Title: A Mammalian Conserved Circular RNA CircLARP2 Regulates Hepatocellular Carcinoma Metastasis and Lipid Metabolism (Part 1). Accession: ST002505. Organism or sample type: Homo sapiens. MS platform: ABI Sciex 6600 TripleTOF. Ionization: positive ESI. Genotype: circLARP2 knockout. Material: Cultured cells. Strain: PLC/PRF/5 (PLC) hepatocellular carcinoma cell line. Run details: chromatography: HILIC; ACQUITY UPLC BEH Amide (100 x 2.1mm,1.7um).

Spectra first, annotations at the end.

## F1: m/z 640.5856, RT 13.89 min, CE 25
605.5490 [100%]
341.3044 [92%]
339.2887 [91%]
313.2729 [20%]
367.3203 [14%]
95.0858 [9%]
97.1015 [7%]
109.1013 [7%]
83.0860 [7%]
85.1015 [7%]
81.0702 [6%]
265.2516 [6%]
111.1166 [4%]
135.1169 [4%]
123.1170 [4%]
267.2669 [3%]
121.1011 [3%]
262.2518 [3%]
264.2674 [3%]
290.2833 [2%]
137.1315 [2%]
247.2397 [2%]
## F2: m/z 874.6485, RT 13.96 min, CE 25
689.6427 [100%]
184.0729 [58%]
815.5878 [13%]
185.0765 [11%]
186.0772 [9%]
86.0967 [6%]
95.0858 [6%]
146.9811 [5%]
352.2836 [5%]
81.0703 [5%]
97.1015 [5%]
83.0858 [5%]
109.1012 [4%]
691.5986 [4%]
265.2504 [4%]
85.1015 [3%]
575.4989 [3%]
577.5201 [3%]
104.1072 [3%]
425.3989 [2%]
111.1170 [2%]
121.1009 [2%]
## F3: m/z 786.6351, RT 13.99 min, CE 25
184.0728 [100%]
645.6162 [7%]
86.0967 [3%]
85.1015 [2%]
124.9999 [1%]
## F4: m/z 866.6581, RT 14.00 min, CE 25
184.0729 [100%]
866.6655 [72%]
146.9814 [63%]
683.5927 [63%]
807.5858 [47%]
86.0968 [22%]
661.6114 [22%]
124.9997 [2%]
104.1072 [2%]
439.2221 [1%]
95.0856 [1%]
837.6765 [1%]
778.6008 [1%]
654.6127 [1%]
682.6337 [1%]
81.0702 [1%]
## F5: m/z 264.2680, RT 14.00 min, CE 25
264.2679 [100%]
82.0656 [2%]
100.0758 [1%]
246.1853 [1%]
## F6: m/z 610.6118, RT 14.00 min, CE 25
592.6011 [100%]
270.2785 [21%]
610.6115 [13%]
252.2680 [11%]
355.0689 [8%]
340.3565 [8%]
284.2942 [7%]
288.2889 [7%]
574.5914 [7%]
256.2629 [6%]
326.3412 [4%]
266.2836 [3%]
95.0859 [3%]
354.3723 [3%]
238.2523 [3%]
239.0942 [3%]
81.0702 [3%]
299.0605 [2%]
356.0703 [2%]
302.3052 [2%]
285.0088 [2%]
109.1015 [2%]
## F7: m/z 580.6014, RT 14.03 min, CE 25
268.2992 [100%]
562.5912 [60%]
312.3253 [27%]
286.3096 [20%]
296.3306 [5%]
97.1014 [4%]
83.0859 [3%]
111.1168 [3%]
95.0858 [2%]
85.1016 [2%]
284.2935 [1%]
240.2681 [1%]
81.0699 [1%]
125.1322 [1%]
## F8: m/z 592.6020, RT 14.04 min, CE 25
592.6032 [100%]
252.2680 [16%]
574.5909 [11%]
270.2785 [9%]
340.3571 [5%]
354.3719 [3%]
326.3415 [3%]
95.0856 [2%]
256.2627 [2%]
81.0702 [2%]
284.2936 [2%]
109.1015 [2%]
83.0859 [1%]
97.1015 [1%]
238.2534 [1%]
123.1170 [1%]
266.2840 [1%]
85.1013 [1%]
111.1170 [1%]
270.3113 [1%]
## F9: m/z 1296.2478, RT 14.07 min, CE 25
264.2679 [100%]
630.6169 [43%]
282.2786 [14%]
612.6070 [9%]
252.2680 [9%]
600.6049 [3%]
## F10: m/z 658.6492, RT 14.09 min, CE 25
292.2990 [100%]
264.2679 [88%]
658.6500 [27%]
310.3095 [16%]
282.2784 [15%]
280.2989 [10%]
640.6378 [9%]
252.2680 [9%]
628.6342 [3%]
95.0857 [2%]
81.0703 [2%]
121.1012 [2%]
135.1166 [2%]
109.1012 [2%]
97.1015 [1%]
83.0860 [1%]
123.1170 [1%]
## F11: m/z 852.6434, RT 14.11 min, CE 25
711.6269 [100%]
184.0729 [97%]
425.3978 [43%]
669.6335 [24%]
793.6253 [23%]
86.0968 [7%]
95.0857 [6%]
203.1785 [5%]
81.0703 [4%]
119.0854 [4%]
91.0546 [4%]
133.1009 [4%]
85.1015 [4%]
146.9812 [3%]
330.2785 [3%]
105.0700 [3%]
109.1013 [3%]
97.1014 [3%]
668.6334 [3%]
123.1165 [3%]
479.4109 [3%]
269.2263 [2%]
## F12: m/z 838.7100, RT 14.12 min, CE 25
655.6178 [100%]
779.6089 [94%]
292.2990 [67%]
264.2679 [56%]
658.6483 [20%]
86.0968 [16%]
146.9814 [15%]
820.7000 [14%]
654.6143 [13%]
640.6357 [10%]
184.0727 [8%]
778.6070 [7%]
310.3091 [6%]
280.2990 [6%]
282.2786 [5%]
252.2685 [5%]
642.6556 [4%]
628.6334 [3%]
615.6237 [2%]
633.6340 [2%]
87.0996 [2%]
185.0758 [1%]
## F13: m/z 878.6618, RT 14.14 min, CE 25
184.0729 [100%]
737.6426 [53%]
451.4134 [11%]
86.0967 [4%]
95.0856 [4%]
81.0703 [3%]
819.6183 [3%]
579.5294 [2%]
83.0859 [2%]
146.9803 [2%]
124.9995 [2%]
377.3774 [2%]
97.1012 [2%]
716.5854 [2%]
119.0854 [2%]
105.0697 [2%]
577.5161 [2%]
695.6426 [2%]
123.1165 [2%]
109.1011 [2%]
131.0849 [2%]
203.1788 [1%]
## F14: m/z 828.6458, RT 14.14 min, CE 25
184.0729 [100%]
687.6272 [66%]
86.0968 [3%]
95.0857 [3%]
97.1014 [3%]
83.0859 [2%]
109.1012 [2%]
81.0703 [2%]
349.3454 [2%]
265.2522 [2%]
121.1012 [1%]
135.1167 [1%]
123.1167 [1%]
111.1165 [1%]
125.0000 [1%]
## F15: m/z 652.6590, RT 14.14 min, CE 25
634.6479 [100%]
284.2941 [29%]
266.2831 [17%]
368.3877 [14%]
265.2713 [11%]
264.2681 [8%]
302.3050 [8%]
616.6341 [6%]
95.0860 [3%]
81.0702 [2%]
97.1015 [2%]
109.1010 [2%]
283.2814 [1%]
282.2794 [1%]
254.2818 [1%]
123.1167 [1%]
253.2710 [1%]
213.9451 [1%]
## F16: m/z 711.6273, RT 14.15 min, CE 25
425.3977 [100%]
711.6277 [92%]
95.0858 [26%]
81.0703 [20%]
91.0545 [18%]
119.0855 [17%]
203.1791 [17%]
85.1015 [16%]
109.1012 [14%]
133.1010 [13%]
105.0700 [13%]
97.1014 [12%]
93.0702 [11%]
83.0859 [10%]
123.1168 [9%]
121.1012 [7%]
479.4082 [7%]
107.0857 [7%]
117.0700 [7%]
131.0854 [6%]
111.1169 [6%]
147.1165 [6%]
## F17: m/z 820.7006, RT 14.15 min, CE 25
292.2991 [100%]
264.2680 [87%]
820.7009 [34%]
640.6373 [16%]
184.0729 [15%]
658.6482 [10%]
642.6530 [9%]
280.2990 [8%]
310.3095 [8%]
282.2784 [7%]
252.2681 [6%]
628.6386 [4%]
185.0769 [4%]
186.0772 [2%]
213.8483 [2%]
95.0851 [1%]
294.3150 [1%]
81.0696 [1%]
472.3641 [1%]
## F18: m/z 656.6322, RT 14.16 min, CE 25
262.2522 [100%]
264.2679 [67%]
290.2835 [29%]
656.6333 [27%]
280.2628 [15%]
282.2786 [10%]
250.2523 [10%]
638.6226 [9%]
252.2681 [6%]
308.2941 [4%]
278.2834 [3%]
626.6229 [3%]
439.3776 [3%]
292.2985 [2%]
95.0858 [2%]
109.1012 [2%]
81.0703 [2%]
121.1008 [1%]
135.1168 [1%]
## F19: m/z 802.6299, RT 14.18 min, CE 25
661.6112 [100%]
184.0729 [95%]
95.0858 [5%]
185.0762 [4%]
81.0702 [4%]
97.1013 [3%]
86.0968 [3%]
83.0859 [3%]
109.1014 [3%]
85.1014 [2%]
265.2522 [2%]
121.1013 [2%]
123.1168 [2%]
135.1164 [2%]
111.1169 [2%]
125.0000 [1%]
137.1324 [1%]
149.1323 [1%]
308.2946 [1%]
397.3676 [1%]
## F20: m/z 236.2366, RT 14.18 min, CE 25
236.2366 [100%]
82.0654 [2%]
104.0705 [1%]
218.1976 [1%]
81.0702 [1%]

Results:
F1 (640.5856): Level 3: DG 18:0_18:1 | C39H74O5 | [M+NH4]+.
Peak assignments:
- 81.0702 = C6H9+
- 83.0860 = C6H11+
- 85.1015 = C6H13+
- 95.0858 = C7H11+
- 97.1015 = C7H13+
- 109.1013 = C8H13+
- 111.1166 = C8H15+
- 313.2729 = C19H37O3+
- 339.2887 = C21H39O3+
- 341.3044 = C21H41O3+
- 367.3203 = C23H43O3+
- 605.5490 = C39H73O4+ (H2O + NH3 lost)
F2 (874.6485): Likely formula C48H92NO10P ([M+H]+, ion C48H93NO10P+).
Peak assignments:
- 81.0703 = C6H9+
- 83.0858 = C6H11+
- 86.0967 = C5H12N+
- 95.0858 = C7H11+
- 97.1015 = C7H13+
- 109.1012 = C8H13+
- 184.0729 = C5H15NO4P+
- 352.2836 = C21H38NO3+
- 689.6427 = C45H85O4+ (C3H8NO6P lost)
- 691.5986 = C40H84O6P+ (C8H9NO4 lost)
F3 (786.6351): The ion is C45H89NO7P+. Class: Glycerophospholipids.
Peak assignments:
- 184.0728 = C5H15NO4P+
- 645.6162 = C43H81O3+ (C2H8NO4P lost)
F4 (866.6581): The ion is C48H94NNaO8P+. Another ion of the same compound would help confirm this.
Peak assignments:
- 86.0968 = C5H12N+
- 146.9814 = C2H5NaO4P+
- 807.5858 = C45H85NaO8P+ (C3H9N lost)
- 866.6655 = C48H94NNaO8P+ precursor
F5 (264.2680): The ion is C18H34N+.
Peak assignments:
- 82.0656 = C5H8N+ (C13H26 lost)
- 264.2679 = C18H34N+ precursor
F6 (610.6118): Likely formula C39H79NO3 ([M+H]+, ion C39H80NO3+). (p = 0.97).
Peak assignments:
- 252.2680 = C17H34N+
- 256.2629 = C16H34NO+
- 270.2785 = C17H36NO+
- 284.2942 = C18H38NO+
- 288.2889 = C17H38NO2+
- 340.3565 = C22H46NO+
- 574.5914 = C39H76NO+ (2 H2O lost)
- 592.6011 = C39H78NO2+ (H2O lost)
- 610.6115 = C39H80NO3+ precursor
F7 (580.6014): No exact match. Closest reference: Cer 38:0;O2 ([M+H]+ 596.5976), shifted by -15.9949 (-O). That gives C38H77NO2 ([M+H]+). Most simply one oxygen fewer (a deoxy form), position undetermined. The formula is firmer than the structure.
Peak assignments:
- 95.0858 = C7H11+
- 97.1014 = C7H13+
- 111.1168 = C8H15+
- 240.2681 = C16H34N+
- 268.2992 = C18H38N+
- 286.3096 = C18H40NO+
- 296.3306 = C20H42N+
- 312.3253 = C20H42NO+
- 562.5912 = C38H76NO+ (H2O lost)
F8 (592.6020): The ion is C39H78NO2+. Class: Sphingolipids. (p = 0.99).
Peak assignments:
- 81.0702 = C6H9+
- 83.0859 = C6H11+
- 85.1013 = C6H13+
- 95.0856 = C7H11+
- 97.1015 = C7H13+
- 109.1015 = C8H13+
- 111.1170 = C8H15+
- 123.1170 = C9H15+
- 238.2534 = C16H32N+
- 252.2680 = C17H34N+
- 256.2627 = C16H34NO+
- 266.2840 = C18H36N+
- 270.2785 = C17H36NO+
- 326.3415 = C21H44NO+
- 340.3571 = C22H46NO+
- 574.5909 = C39H76NO+ (H2O lost)
- 592.6032 = C39H78NO2+ precursor
F9 (1296.2478): The ion is C84H163N2O6+. (p = 0.93).
Peak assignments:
- 252.2680 = C17H34N+
- 264.2679 = C18H34N+
- 282.2786 = C18H36NO+
F10 (658.6492): The ion is C44H84NO2+.
Peak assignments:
- 252.2680 = C17H34N+
- 264.2679 = C18H34N+
- 282.2784 = C18H36NO+
- 292.2990 = C20H38N+
- 310.3095 = C20H40NO+
- 640.6378 = C44H82NO+ (H2O lost)
- 658.6500 = C44H84NO2+ precursor
F11 (852.6434): The ion is C49H91NO8P+. Class: Glycerophospholipids. (p = 0.99).
Peak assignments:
- 81.0703 = C6H9+
- 86.0968 = C5H12N+
- 95.0857 = C7H11+
- 119.0854 = C9H11+
- 184.0729 = C5H15NO4P+
- 425.3978 = C27H53O3+
- 711.6269 = C47H83O4+ (C2H8NO4P lost)
F12 (838.7100): HexCer 44:2;O2, C50H95NO8, [M+H]+; hexosylceramide by its class-specific fragments.
Peak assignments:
- 252.2685 = C17H34N+
- 264.2679 = C18H34N+
- 282.2786 = C18H36NO+
- 292.2990 = C20H38N+
- 658.6483 = C44H84NO2+ (C6H12O6 lost)
F13 (878.6618): The ion is C51H93NO8P+.
Peak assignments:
- 86.0967 = C5H12N+
- 184.0729 = C5H15NO4P+
- 451.4134 = C29H55O3+
F14 (828.6458): The ion is C47H91NO8P+. Class: Glycerophospholipids.
Peak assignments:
- 184.0729 = C5H15NO4P+
- 687.6272 = C45H83O4+ (C2H8NO4P lost)
F15 (652.6590): The ion is C42H86NO3+. Class: Sphingolipids.
Peak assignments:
- 264.2681 = C18H34N+
- 284.2941 = C18H38NO+
- 302.3050 = C18H40NO2+
- 368.3877 = C24H50NO+
- 634.6479 = C42H84NO2+ (H2O lost)
F16 (711.6273): The ion is best explained as C47H83O4+. May be an in-source fragment of F11.
Peak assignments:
- 81.0703 = C6H9+
- 83.0859 = C6H11+
- 85.1015 = C6H13+
- 91.0545 = C7H7+
- 93.0702 = C7H9+
- 95.0858 = C7H11+
- 97.1014 = C7H13+
- 105.0700 = C8H9+
- 107.0857 = C8H11+
- 109.1012 = C8H13+
- 111.1169 = C8H15+
- 117.0700 = C9H9+
- 119.0855 = C9H11+
- 121.1012 = C9H13+
- 123.1168 = C9H15+
- 131.0854 = C10H11+
- 133.1010 = C10H13+
- 147.1165 = C11H15+
- 203.1791 = C15H23+
- 425.3977 = C27H53O3+
- 479.4082 = C30H55O4+
- 711.6277 = C47H83O4+ precursor
F17 (820.7006): Likely formula C50H95NO8 ([M+H-H2O]+, ion C50H94NO7+). Class: Sphingolipids. (p = 0.96).
Peak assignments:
- 184.0729 = C9H12O4+•
- 252.2681 = C17H34N+
- 264.2680 = C18H34N+
- 280.2990 = C19H38N+
- 282.2784 = C18H36NO+
- 292.2991 = C20H38N+
- 310.3095 = C20H40NO+
- 642.6530 = C44H84NO+ (C6H10O6 lost)
- 658.6482 = C44H84NO2+ (C6H10O5 lost)
- 820.7009 = C50H94NO7+ precursor
F18 (656.6322): The ion is C44H82NO2+. (p = 0.98).
Peak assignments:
- 250.2523 = C17H32N+
- 252.2681 = C17H34N+
- 262.2522 = C18H32N+
- 264.2679 = C18H34N+
- 280.2628 = C18H34NO+
- 282.2786 = C18H36NO+
- 290.2835 = C20H36N+
- 308.2941 = C20H38NO+
- 638.6226 = C44H80NO+ (H2O lost)
- 656.6333 = C44H82NO2+ precursor
F19 (802.6299): The ion is C45H89NO8P+. Class: Glycerophospholipids. (p = 1.00).
Peak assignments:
- 95.0858 = C7H11+
- 184.0729 = C5H15NO4P+
- 661.6112 = C43H81O4+ (C2H8NO4P lost)
F20 (236.2366): The ion is C16H30N+.
Peak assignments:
- 81.0702 = C6H9+ (C10H21N lost)
- 82.0654 = C5H8N+ (C11H22 lost)
- 236.2366 = C16H30N+ precursor
